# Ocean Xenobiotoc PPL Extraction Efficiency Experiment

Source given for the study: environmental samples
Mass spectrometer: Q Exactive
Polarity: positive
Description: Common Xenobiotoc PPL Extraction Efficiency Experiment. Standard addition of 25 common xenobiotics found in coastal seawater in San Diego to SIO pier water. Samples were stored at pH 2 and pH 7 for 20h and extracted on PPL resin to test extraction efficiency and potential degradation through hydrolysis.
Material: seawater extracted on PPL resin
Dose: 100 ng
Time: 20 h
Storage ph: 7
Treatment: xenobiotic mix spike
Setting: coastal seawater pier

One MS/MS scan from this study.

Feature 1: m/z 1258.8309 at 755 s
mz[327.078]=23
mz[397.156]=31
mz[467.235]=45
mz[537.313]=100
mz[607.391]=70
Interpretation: Not annotated.
